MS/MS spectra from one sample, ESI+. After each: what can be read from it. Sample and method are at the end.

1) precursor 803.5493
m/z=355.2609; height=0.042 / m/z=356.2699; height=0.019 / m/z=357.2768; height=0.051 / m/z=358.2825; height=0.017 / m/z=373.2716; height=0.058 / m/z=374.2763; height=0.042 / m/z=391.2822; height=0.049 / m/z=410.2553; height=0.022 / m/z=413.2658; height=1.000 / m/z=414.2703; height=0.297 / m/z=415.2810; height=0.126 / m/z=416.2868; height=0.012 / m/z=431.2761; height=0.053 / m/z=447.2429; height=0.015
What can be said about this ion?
The ion is C48H76NaO8+. Likely class: Steroids and steroid derivatives. (p = 1.00). Observed at 337 s.

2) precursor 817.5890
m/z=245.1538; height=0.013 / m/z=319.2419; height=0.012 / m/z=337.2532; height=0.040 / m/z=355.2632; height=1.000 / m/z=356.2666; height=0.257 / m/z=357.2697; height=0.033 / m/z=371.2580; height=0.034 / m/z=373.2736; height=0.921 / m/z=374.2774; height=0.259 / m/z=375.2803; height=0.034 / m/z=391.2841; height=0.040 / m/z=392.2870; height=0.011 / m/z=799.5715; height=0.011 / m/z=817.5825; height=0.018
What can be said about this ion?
The ion is C48H81O10+. Likely class: Steroids and steroid derivatives. (p = 1.00). Observed at 312 s.
Peak assignments: 817.5825 C48H81O10+ precursor; 373.2736 C24H37O3+; 355.2632 C24H35O2+

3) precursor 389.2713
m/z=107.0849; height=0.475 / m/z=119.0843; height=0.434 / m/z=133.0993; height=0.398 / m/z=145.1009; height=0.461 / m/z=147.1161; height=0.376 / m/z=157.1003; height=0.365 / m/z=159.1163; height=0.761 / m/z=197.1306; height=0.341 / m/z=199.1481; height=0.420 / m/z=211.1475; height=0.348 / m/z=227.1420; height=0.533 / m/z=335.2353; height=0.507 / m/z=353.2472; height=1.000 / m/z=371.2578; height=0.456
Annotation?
The ion is C24H37O4+. Likely class: Steroids and steroid derivatives. (p = 1.00). Observed at 278 s.
Peak assignments: 371.2578 C24H35O3+ (loss of H2O); 353.2472 C24H33O2+ (loss of 2 H2O); 335.2353 C24H31O+ (loss of 3 H2O); 227.1420 C16H19O+; 211.1475 C16H19+; 199.1481 C15H19+; 197.1306 C15H17+; 159.1163 C12H15+; 157.1003 C12H13+; 147.1161 C11H15+; 145.1009 C11H13+; 133.0993 C10H13+; 119.0843 C9H11+; 107.0849 C8H11+

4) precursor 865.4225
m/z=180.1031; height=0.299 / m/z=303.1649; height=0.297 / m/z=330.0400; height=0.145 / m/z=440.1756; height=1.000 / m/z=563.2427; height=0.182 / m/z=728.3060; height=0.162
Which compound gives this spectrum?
Unknown. Observed at 244 s.

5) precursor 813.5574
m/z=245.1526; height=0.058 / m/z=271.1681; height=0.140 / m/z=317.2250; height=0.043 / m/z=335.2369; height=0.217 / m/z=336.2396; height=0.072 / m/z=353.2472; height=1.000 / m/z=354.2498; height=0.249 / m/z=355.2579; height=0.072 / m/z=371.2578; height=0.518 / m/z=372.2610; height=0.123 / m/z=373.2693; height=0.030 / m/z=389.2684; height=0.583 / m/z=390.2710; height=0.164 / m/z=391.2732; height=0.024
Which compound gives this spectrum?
The ion is C48H77O10+. Likely class: Steroids and steroid derivatives. (p = 1.00). Observed at 293 s.
Peak assignments: 389.2684 C24H37O4+; 371.2578 C24H35O3+; 353.2472 C24H33O2+; 335.2369 C24H31O+; 317.2250 C24H29+; 271.1681 C18H23O2+; 245.1526 C16H21O2+

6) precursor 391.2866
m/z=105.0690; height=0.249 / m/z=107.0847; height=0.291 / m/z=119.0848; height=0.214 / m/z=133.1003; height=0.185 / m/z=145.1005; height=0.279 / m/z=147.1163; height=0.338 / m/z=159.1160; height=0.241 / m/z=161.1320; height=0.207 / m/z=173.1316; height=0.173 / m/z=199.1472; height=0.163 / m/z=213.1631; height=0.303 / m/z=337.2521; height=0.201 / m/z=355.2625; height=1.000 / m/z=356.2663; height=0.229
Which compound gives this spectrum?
The ion is C24H39O4+. Likely class: Steroids and steroid derivatives. (p = 1.00). Observed at 276 s.
Peak assignments: 355.2625 C24H35O2+ (loss of 2 H2O); 337.2521 C24H33O+ (loss of 3 H2O); 213.1631 C16H21+; 199.1472 C15H19+; 173.1316 C13H17+; 161.1320 C12H17+; 159.1160 C12H15+; 147.1163 C11H15+; 145.1005 C11H13+; 133.1003 C10H13+; 119.0848 C9H11+; 107.0847 C8H11+; 105.0690 C8H9+

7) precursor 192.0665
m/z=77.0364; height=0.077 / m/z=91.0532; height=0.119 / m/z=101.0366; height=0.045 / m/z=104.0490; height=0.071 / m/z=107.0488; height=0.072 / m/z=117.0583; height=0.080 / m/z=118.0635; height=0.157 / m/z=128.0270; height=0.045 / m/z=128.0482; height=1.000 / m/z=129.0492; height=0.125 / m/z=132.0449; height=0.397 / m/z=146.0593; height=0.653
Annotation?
[M+H]+ of (2-oxo-2,3-dihydro-1H-indol-3-yl)acetic acid (C10H9NO3); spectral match. O=C(O)CC1C(=O)Nc2ccccc21 Alternative with the same formula: 2-oxo-1,2,3,4-tetrahydroquinoline-4-carboxylic acid (O=C1CC(C(=O)O)c2ccccc2N1). (Organoheterocyclic compounds / Indoles and derivatives). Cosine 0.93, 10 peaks. Observed at 159 s.
Peak assignments: 146.0593 C9H8NO+ (loss of CH2O2); 128.0482 C9H6N+ (loss of CH2O2 + H2O); 118.0635 C8H8N+ (loss of C2H2O3); 104.0490 C7H6N+ (loss of C3H4O3); 91.0532 C7H7+

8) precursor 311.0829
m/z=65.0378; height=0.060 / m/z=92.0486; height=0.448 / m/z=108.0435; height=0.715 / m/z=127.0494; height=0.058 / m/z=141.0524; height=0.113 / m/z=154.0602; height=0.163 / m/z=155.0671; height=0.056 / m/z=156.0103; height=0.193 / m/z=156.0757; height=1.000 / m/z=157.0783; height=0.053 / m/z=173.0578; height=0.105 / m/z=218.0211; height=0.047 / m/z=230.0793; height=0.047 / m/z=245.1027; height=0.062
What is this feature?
C12H14N4O4S, seen as [M+H]+. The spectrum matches Sulfadimethoxine, COc1cc(NS(=O)(=O)c2ccc(N)cc2)nc(OC)n1 (MSI level 2). Belongs to Benzene and substituted derivatives. Observed at 233 s.
Peak assignments: 245.1027 C12H13N4O2+ (loss of H2O2S); 218.0211 C6H8N3O4S+ from *S(=O)(=O)Nc1cc(OC)nc(OC)n1; 156.0757 C6H10N3O2+ from *Nc1cc(OC)nc(OC)n1; 156.0103 C6H6NO2S+ from *S(=O)(=O)c1ccc(N)cc1; 154.0602 C6H8N3O2+ from *Nc1cc(OC)nc(OC)n1; 141.0524 C5H7N3O2+•; 127.0494 C5H7N2O2+; 108.0435 C6H6NO+; 92.0486 C6H6N+ from *c1ccc(N)cc1; 65.0378 C5H5+

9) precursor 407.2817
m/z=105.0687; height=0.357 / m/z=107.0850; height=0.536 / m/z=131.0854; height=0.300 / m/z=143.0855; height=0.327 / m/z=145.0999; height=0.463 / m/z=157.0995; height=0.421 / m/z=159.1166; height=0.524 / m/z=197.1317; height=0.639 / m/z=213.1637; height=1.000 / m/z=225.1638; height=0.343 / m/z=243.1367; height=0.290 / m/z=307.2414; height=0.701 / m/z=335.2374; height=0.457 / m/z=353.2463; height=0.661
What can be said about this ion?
Formula C24H38O5, ion [M+H]+. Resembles 3-alpha-7-beta-12-keto (CC(CCC(=O)O)C1CCC2C3C(O)CC4CC(O)CCC4(C)C3CC(=O)C12C) but not peak for peak; possibly an isomer. Belongs to Steroids and steroid derivatives. Observed at 265 s.
Peak assignments: 353.2463 C24H33O2+ (loss of 3 H2O); 307.2414 C23H31+; 213.1637 C16H21+; 197.1317 C15H17+; 159.1166 C12H15+; 157.0995 C12H13+; 145.0999 C11H13+; 143.0855 C11H11+; 131.0854 C10H11+; 107.0850 C8H11+; 105.0687 C8H9+

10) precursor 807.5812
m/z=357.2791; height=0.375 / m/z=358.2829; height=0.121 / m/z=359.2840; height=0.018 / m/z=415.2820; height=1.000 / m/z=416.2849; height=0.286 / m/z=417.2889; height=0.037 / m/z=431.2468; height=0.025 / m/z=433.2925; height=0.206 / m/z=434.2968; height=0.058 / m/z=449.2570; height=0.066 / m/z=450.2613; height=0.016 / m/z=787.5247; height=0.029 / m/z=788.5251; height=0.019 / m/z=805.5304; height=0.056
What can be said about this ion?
The ion is C48H80NaO8+. Likely class: Steroids and steroid derivatives. (p = 1.00). Observed at 355 s.
Peak assignments: 357.2791 C24H37O2+

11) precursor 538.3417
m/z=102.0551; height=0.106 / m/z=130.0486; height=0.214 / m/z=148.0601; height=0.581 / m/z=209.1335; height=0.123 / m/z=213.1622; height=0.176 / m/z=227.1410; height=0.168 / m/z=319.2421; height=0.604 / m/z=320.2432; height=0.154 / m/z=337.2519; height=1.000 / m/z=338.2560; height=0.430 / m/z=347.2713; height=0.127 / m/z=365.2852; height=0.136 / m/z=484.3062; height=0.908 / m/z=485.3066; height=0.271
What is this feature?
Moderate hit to Glu-CA, CC(CCC(=O)NC(CCC(=O)O)C(=O)O)C1CCC2C3C(O)CC4CC(O)CCC4(C)C3CC(O)C12C; C29H47NO8 as [M+H]+. The formula is firmer than the structure. Observed at 282 s.
Peak assignments: 484.3062 C29H42NO5+ (loss of 3 H2O); 227.1410 C16H19O+; 213.1622 C16H21+; 148.0601 C5H10NO4+; 130.0486 C5H8NO3+; 102.0551 C4H8NO2+

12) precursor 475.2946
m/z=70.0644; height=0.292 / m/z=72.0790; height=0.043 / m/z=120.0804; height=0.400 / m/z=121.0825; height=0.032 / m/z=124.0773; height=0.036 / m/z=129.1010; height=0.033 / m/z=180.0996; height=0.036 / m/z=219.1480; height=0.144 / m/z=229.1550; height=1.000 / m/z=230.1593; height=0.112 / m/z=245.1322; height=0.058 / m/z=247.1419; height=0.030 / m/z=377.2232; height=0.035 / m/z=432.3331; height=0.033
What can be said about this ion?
C25H39N4O5+; most likely C25H38N4O5 as [M+H]+. No structure assigned. (p = 0.97). Observed at 223 s.
Ranked candidates for C25H38N4O5 [M+H]+: CCC(C)C(NC(=O)C1CCCN1C(=O)C(Cc1ccccc1)NC(=O)C(N)C(C)C)C(=O)O (in silico) (0.12); CC(C)CC(NC(=O)C1CCCN1C(=O)C(Cc1ccccc1)NC(=O)C(N)C(C)C)C(=O)O (in silico) (0.05); not listed (0.83)
Peak assignments: 245.1322 C19H17+; 229.1550 C14H19N3+•; 219.1480 C13H19N2O+; 120.0804 C8H10N+; 70.0644 C4H8N+

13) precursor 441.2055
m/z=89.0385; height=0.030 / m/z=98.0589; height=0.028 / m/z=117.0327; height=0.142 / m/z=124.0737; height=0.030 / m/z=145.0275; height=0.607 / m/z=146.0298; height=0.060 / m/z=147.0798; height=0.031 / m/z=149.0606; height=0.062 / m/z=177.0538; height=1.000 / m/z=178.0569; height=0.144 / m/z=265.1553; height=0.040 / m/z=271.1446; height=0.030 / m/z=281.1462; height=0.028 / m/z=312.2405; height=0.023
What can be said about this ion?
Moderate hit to Diferuloyl putrescine, COc1cc(C=CC(=O)NCCCCNC(=O)C=Cc2ccc(O)c(OC)c2)ccc1O; C24H28N2O6 as [M+H]+. The formula is firmer than the structure. (Benzenoids / Phenols). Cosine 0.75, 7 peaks. Observed at 239 s.
Peak assignments: 265.1553 C19H21O+; 177.0538 C10H9O3+; 145.0275 C9H5O2+; 117.0327 C8H5O+

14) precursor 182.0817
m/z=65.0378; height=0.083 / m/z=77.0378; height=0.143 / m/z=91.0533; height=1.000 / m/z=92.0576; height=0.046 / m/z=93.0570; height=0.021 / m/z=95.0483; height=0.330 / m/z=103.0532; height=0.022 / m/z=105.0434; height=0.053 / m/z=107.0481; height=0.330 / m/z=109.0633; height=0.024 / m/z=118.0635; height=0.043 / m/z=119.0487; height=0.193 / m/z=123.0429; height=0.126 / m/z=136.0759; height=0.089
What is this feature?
Putatively Tyrosine (C9H11NO3, [M+H]+): C(N)(Cc1ccc(O)cc1)C(=O)O. Compound class: Organic acids and derivatives > Carboxylic acids and derivatives. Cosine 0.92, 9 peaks. Observed at 20 s.
Peak assignments: 136.0759 C8H10NO+ tyrosine immonium; 123.0429 C7H7O2+ (loss of C2H5NO); 119.0487 C8H7O+ (loss of CH5NO2); 118.0635 C8H8N+ (loss of CH2O2 + H2O); 109.0633 C7H9O+ from *Cc1ccc(O)cc1; 107.0481 C7H7O+ hydroxybenzyl; 103.0532 C8H7+ (loss of CH5NO3); 95.0483 C6H7O+ from *c1ccc(O)cc1; 91.0533 C7H7+ benzyl/tropylium; 77.0378 C6H5+ phenyl; 65.0378 C5H5+

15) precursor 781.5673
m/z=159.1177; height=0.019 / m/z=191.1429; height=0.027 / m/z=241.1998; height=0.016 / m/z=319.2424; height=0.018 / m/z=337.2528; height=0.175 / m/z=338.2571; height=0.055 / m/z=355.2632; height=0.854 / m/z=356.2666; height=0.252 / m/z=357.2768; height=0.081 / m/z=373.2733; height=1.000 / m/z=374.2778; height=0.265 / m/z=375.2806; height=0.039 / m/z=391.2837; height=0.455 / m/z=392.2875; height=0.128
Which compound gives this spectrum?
The ion is C48H77O8+. Likely class: Steroids and steroid derivatives. (p = 1.00). Observed at 337 s.
Peak assignments: 391.2837 C24H39O4+; 373.2733 C24H37O3+; 357.2768 C24H37O2+; 355.2632 C24H35O2+; 337.2528 C24H33O+

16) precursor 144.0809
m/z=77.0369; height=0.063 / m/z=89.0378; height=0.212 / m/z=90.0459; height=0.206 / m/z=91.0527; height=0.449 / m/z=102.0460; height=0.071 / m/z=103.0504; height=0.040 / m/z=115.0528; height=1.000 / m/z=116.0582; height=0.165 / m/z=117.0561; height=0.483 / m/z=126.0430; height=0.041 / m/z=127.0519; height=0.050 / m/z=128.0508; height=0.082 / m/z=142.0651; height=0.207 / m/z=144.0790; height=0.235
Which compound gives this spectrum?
The ion is C10H10N+. Likely class: Indoles and derivatives. (p = 1.00). Observed at 78 s.
Peak assignments: 144.0790 C10H10N+ precursor; 117.0561 C8H7N+•; 115.0528 C9H7+ (loss of CH3N); 91.0527 C7H7+ (loss of C3H3N); 90.0459 C7H6+•; 89.0378 C7H5+ (loss of C3H5N); 77.0369 C6H5+ (loss of C4H5N)

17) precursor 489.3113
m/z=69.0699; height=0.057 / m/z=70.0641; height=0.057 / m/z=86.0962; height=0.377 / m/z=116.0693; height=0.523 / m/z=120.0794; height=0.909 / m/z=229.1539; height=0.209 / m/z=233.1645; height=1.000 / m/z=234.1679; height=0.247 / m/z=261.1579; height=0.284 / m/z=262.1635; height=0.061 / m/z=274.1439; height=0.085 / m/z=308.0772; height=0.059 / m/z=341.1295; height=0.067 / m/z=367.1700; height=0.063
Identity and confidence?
C26H41N4O5+; most likely C26H40N4O5 as [M+H]+. No structure assigned. Likely class: Polypeptides. (p = 0.96). Observed at 250 s.
Ranked candidates for C26H40N4O5 [M+H]+: CCC(C)C(N)C(=O)NC(Cc1ccccc1)C(=O)NC(C(=O)N1CCCC1C(=O)O)C(C)CC (in silico) (0.09); CCC(C)C(N)C(=O)NC(Cc1ccccc1)C(=O)NC(CC(C)C)C(=O)N1CCCC1C(=O)O (in silico) (0.03); CCC(C)C(NC(=O)C(Cc1ccccc1)NC(=O)C(N)CC(C)C)C(=O)N1CCCC1C(=O)O (in silico) (0.03); not listed (0.85)
Peak assignments: 274.1439 C16H20NO3+; 261.1579 C15H21N2O2+; 233.1645 C14H21N2O+; 229.1539 C11H21N2O3+; 120.0794 C8H10N+; 116.0693 C5H10NO2+; 86.0962 C5H12N+; 70.0641 C4H8N+; 69.0699 C5H9+

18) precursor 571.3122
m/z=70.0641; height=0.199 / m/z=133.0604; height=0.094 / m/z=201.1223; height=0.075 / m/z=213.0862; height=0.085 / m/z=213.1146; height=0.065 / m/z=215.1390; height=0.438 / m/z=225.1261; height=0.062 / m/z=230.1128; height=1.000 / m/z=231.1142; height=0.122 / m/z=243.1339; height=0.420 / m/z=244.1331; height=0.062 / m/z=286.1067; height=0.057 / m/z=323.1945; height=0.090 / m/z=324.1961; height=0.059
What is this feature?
C25H43N6O9+; most likely C25H42N6O9 as [M+H]+. No structure assigned. Likely class: Polypeptides. (p = 0.96). Observed at 154 s.
Ranked candidates for C25H42N6O9 [M+H]+: CCC(C)C(NC(=O)C(N)CCC(=O)O)C(=O)NC(C(=O)N1CCCC1C(=O)NC(CC(N)=O)C(=O)O)C(C)C (0.49); not listed (0.51)
Peak assignments: 323.1945 C17H27N2O4+; 244.1331 C15H18NO2+; 230.1128 C9H16N3O4+; 225.1261 C16H17O+; 215.1390 C10H19N2O3+; 201.1223 C9H17N2O3+; 133.0604 C4H9N2O3+; 70.0641 C4H8N+

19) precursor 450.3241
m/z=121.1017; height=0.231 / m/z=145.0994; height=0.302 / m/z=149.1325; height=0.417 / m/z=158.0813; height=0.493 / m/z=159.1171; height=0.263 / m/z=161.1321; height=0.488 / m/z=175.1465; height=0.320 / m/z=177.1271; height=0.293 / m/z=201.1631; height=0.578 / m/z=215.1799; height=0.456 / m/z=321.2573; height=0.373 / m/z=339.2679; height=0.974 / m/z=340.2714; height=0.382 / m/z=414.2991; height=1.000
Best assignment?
[M+H]+ of C26H43NO5: glycodeoxycholic acid, CC(CCC(=O)NCC(=O)O)C1CCC2C3CCC4CC(O)CCC4(C)C3CC(O)C12C, or an isomer much like it. Likely class: Steroids and steroid derivatives. (p = 0.97). Observed at 318 s.
Ranked candidates for C26H43NO5 [M+H]+: glycodeoxycholic acid, CC(CCC(=O)NCC(=O)O)C1CCC2C3CCC4CC(O)CCC4(C)C3CC(O)C12C (0.47); Glycoursodeoxycholic acid, CC(CCC(=O)NCC(=O)O)C1CCC2C3C(O)CC4CC(O)CCC4(C)C3CCC12C (0.11); Glycohyodeoxycholic acid, CC(CCC(=O)NCC(=O)O)C1CCC2C3CC(O)C4CC(O)CCC4(C)C3CCC12C (0.05); not listed (0.37)
Peak assignments: 414.2991 C26H40NO3+ (loss of 2 H2O); 339.2679 C24H35O+; 321.2573 C24H33+; 201.1631 C15H21+; 177.1271 C12H17O+; 175.1465 C13H19+; 161.1321 C12H17+; 158.0813 C7H12NO3+; 149.1325 C11H17+; 145.0994 C11H13+

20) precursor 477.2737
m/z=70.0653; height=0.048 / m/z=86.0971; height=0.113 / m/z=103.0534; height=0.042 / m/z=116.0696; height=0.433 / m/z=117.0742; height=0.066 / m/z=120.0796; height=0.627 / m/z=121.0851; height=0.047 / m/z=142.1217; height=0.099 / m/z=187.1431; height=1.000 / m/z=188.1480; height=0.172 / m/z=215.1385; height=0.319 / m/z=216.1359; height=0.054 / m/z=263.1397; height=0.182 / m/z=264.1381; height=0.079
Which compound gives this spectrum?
C24H37N4O6+; most likely C24H36N4O6 as [M+H]+. No structure assigned. Likely class: Polypeptides. (p = 0.97). Observed at 206 s.
Ranked candidates for C24H36N4O6 [M+H]+: CCC(C)C(NC(=O)C(N)C(C)O)C(=O)NC(Cc1ccccc1)C(=O)N1CCCC1C(=O)O (in silico) (0.13); CC(C)CC(NC(=O)C(N)C(C)O)C(=O)NC(Cc1ccccc1)C(=O)N1CCCC1C(=O)O (in silico) (0.08); not listed (0.79)
Peak assignments: 216.1359 C14H18NO+; 215.1385 C10H19N2O3+; 187.1431 C9H19N2O2+; 142.1217 C8H16NO+; 120.0796 C8H10N+; 116.0696 C5H10NO2+; 103.0534 C8H7+; 70.0653 C4H8N+

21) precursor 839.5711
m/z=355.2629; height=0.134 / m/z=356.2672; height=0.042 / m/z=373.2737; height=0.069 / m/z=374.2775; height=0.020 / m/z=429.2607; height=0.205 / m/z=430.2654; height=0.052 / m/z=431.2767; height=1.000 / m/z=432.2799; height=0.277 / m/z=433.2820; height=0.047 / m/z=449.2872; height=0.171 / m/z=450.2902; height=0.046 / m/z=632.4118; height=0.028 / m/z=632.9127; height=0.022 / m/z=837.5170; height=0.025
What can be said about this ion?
The ion is C48H80NaO10+. Likely class: Steroids and steroid derivatives. (p = 1.00). Observed at 276 s.
Peak assignments: 373.2737 C24H37O3+; 355.2629 C24H35O2+

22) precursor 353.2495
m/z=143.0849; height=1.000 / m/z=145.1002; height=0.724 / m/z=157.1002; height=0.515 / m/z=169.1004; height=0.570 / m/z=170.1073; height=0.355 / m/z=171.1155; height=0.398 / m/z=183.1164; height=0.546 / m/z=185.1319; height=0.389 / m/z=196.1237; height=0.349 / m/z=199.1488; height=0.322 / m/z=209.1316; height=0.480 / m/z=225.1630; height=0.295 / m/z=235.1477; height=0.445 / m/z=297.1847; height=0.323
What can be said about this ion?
The ion is C24H33O2+. Likely class: Steroids and steroid derivatives. Possibly formed in the source. (p = 1.00). Observed at 292 s.
Peak assignments: 297.1847 C20H25O2+ (loss of C4H8); 235.1477 C18H19+; 225.1630 C17H21+; 209.1316 C16H17+; 196.1237 C15H16+•; 185.1319 C14H17+; 183.1164 C14H15+; 171.1155 C13H15+; 170.1073 C13H14+•; 169.1004 C13H13+; 157.1002 C12H13+; 145.1002 C11H13+; 143.0849 C11H11+

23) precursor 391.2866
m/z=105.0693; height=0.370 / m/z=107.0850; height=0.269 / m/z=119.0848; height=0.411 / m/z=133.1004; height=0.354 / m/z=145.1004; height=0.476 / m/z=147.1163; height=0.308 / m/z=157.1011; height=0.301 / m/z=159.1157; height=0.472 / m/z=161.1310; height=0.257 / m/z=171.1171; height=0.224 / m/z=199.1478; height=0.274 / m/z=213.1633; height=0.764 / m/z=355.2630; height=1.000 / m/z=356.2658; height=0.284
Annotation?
C24H39O4+; most likely C24H38O4 as [M+H]+. No structure assigned. Likely class: Steroids and steroid derivatives. (p = 0.79). Observed at 312 s.
Ranked candidates: CC(CCC(=O)O)C1CCC2C3CC(=O)C4CC(O)CCC4(C)C3CCC12C as [M+H]+ (0.16); 3beta,7beta-Dihydroxychol-5-en-24-oic Acid, CC(CCC(=O)O)C1CCC2C3C(O)C=C4CC(O)CCC4(C)C3CCC12C as [M+H]+ (0.06); Muricholic acid, CC(CCC(=O)O)C1CCC2C3C(O)C(O)C4CC(O)CCC4(C)C3CCC12C as [M+H-H2O]+ (0.04); 12alpha-hydroxy-3-oxo-5beta-cholan-24-oate, CC(CCC(=O)O)C1CCC2C3CCC4CC(=O)CCC4(C)C3CC(O)C12C as [M+H]+ (0.04); not listed (0.70)
Peak assignments: 355.2630 C24H35O2+ (loss of 2 H2O); 213.1633 C16H21+; 199.1478 C15H19+; 161.1310 C12H17+; 159.1157 C12H15+; 157.1011 C12H13+; 147.1163 C11H15+; 145.1004 C11H13+; 133.1004 C10H13+; 119.0848 C9H11+; 107.0850 C8H11+; 105.0693 C8H9+

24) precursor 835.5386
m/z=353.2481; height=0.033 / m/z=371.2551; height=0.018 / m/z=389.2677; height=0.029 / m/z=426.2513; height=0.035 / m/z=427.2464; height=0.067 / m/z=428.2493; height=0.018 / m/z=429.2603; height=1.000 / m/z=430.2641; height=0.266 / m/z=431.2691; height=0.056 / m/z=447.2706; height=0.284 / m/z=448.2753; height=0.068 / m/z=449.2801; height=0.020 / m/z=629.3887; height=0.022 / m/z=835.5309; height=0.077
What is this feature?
The ion is C48H76NaO10+. Likely class: Steroids and steroid derivatives. (p = 0.97). Observed at 293 s.
Peak assignments: 835.5309 C48H76NaO10+ precursor; 427.2464 C26H35O5+

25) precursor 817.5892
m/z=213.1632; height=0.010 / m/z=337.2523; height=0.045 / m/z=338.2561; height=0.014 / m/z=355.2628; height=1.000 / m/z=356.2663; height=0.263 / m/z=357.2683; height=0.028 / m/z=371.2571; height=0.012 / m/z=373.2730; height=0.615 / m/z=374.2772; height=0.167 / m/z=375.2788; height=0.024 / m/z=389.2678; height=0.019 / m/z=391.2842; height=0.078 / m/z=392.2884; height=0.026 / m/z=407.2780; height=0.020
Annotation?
The ion is C48H81O10+. Likely class: Steroids and steroid derivatives. (p = 1.00). Observed at 275 s.
Peak assignments: 391.2842 C24H39O4+; 373.2730 C24H37O3+; 355.2628 C24H35O2+; 337.2523 C24H33O+

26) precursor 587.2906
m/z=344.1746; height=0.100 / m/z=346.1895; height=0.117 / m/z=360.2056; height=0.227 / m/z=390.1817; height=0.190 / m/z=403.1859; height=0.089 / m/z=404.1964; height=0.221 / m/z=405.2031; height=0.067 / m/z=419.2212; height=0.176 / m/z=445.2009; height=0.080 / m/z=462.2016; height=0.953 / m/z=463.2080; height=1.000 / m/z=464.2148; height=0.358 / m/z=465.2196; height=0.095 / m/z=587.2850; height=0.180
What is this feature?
C33H39N4O6+; most likely C33H38N4O6 as [M+H]+. No structure assigned. Likely class: Tetrapyrroles and derivatives. (p = 0.91). Observed at 284 s.
Ranked candidates for C33H38N4O6 [M+H]+: C=CC1=C(C)C(=O)NC1=CC1=NC(=Cc2[nH]c(CC3NC(=O)C(CC)=C3C)c(C)c2CCC(=O)O)C(CCC(=O)O)=C1C (in silico) (0.12); not listed (0.88)
Peak assignments: 587.2850 C33H39N4O6+ precursor; 464.2148 C26H30N3O5+; 463.2080 C28H31O6+; 390.1817 C28H24NO+; 360.2056 C23H26N3O+; 346.1895 C22H24N3O+; 344.1746 C22H22N3O+

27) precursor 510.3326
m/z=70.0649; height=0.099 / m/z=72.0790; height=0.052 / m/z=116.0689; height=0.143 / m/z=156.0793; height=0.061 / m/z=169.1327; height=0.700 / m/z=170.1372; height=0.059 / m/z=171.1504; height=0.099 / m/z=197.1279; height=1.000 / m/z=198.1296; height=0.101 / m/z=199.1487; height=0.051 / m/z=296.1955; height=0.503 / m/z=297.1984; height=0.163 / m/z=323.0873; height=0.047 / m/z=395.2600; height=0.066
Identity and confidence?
C25H44N5O6+; most likely C25H43N5O6 as [M+H]+. No structure assigned. Likely class: Polypeptides. (p = 0.98). Observed at 188 s.
Ranked candidates for C25H43N5O6 [M+H]+: CC(C)C(NC(=O)C1CCCN1)C(=O)NC(C(=O)NC(C(=O)N1CCCC1C(=O)O)C(C)C)C(C)C (in silico) (0.16); CC(C)C(N)C(=O)NC(C(=O)N1CCCC1C(=O)NC(C(=O)N1CCCC1C(=O)O)C(C)C)C(C)C (0.08); CC(C)C(N)C(=O)NC(C(=O)NC(C(=O)N1CCCC1C(=O)N1CCCC1C(=O)O)C(C)C)C(C)C (0.07); not listed (0.69)
Peak assignments: 395.2600 C20H35N4O4+; 296.1955 C15H26N3O3+; 197.1279 C10H17N2O2+; 169.1327 C9H17N2O+; 156.0793 C11H10N+; 70.0649 C4H8N+

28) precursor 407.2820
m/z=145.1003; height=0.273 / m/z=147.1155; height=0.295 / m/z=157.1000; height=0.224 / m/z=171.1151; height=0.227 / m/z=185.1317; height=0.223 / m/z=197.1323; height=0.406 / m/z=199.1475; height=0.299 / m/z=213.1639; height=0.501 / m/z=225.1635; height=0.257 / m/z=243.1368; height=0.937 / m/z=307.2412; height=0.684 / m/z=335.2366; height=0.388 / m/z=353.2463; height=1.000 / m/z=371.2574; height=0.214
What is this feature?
Level 2: 3-alpha-7-beta-12-keto | C24H38O5 | [M+H]+ | CC(CCC(=O)O)C1CCC2C3C(O)CC4CC(O)CCC4(C)C3CC(=O)C12C. Belongs to Lipids and lipid-like molecules / Steroids and steroid derivatives. Observed at 295 s.
Peak assignments: 371.2574 C24H35O3+ (loss of 2 H2O); 353.2463 C24H33O2+ (loss of 3 H2O); 335.2366 C24H31O+ (loss of H8O4); 307.2412 C23H31+; 213.1639 C16H21+; 199.1475 C15H19+; 197.1323 C15H17+; 185.1317 C14H17+; 171.1151 C13H15+; 157.1000 C12H13+; 147.1155 C11H15+; 145.1003 C11H13+

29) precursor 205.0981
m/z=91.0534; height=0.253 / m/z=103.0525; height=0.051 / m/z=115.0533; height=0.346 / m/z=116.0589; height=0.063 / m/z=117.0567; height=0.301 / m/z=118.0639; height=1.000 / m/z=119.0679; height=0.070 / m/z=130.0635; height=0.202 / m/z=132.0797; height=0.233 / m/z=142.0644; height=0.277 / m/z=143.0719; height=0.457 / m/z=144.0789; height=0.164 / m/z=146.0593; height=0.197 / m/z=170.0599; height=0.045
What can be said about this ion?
Putatively Tryptophan (C11H12N2O2, [M+H]+): NC(Cc1c[nH]c2ccccc12)C(=O)O. Belongs to Organoheterocyclic compounds / Indoles and derivatives. Observed at 57 s.
Peak assignments: 170.0599 C11H8NO+ (loss of H2O + NH3); 146.0593 C9H8NO+ (loss of C2H5NO); 144.0789 C10H10N+ (loss of CH3NO2); 143.0719 C10H9N+•; 142.0644 C10H8N+ (loss of CH5NO2); 132.0797 C9H10N+ from *Cc1c[nH]c2ccccc12; 130.0635 C9H8N+ indolylmethyl (quinolinium); 118.0639 C8H8N+ from *c1c[nH]c2ccccc12; 117.0567 C8H7N+•; 115.0533 C9H7+ (loss of C2H6N2O2); 103.0525 C8H7+; 91.0534 C7H7+

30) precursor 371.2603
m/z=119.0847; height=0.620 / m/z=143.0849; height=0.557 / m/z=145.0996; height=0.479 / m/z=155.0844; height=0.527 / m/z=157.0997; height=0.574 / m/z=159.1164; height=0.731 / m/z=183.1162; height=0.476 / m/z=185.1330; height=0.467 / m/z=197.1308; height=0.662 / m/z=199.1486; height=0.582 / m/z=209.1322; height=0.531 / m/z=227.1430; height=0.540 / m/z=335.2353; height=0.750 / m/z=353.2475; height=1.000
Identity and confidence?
Tentative composition C24H35O3+. Possibly formed in the source. (p = 0.71). Observed at 292 s.
Peak assignments: 353.2475 C24H33O2+ (loss of H2O); 335.2353 C24H31O+ (loss of 2 H2O); 227.1430 C16H19O+; 209.1322 C16H17+; 197.1308 C15H17+; 183.1162 C14H15+; 159.1164 C12H15+; 157.0997 C12H13+; 155.0844 C12H11+; 145.0996 C11H13+; 143.0849 C11H11+; 119.0847 C9H11+

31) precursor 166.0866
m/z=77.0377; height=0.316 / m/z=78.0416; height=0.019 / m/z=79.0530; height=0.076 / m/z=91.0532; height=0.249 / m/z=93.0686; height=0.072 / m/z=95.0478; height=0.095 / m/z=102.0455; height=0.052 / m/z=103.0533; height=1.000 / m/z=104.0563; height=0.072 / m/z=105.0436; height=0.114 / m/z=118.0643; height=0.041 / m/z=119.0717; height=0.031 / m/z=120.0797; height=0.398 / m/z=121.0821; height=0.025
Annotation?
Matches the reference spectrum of Phenylalanine. Formula C9H11NO2, ion [M+H]+, structure NC(Cc1ccccc1)C(=O)O. Belongs to Organic acids and derivatives > Carboxylic acids and derivatives. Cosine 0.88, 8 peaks. Observed at 30 s.
Peak assignments: 120.0797 C8H10N+ phenylalanine immonium; 118.0643 C8H8N+ (loss of CH4O2); 103.0533 C8H7+ (loss of CH5NO2); 93.0686 C7H9+ from *Cc1ccccc1; 91.0532 C7H7+ benzyl/tropylium; 79.0530 C6H7+ from *c1ccccc1; 77.0377 C6H5+ phenyl

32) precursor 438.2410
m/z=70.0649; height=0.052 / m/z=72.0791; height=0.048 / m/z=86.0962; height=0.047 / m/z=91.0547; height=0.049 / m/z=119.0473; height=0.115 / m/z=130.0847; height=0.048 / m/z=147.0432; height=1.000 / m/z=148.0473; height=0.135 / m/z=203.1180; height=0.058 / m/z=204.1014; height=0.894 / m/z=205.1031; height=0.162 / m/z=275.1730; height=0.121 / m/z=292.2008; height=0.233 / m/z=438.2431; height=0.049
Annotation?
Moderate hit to Dicoumaroyl Spermidine, O=C(C=Cc1ccc(O)cc1)NCCCCNCCCNC(=O)C=Cc1ccc(O)cc1; C25H31N3O4 as [M+H]+. The formula is firmer than the structure. (Benzenoids > Benzene and substituted derivatives). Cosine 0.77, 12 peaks. Observed at 198 s.
Peak assignments: 292.2008 C16H26N3O2+; 275.1730 C16H23N2O2+; 204.1014 C12H14NO2+; 203.1180 C12H15N2O+; 147.0432 C9H7O2+

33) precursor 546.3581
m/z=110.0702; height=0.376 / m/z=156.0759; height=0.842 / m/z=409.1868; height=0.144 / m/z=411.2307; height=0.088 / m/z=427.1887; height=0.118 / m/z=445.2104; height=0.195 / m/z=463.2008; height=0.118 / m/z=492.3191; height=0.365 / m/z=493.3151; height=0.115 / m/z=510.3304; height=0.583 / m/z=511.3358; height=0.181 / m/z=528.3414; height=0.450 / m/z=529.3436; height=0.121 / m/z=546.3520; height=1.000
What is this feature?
C30H47N3O6, [M+H]+: His-CA or an isomer (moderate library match). CC(CCC(=O)NC(Cc1c[nH]cn1)C(=O)O)C1CCC2C3C(O)CC4CC(O)CCC4(C)C3CC(O)C12C The spectrum does not separate it from His-bMCA (CC(CCC(=O)NC(Cc1c[nH]cn1)C(=O)O)C1CCC2C3C(O)C(O)C4CC(O)CCC4(C)C3CCC12C). Observed at 256 s.
Peak assignments: 546.3520 C30H48N3O6+ precursor; 528.3414 C30H46N3O5+ (loss of H2O); 510.3304 C30H44N3O4+ (loss of 2 H2O); 492.3191 C30H42N3O3+ (loss of 3 H2O); 156.0759 C6H10N3O2+; 110.0702 C5H8N3+

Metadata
Source: Homo sapiens
Instrument: maXis
Preparation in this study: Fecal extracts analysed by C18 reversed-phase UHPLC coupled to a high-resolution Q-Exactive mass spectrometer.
Clinical group: Crohn's disease
Material: feces
Study: IBD Severity Part 2 Human Samples
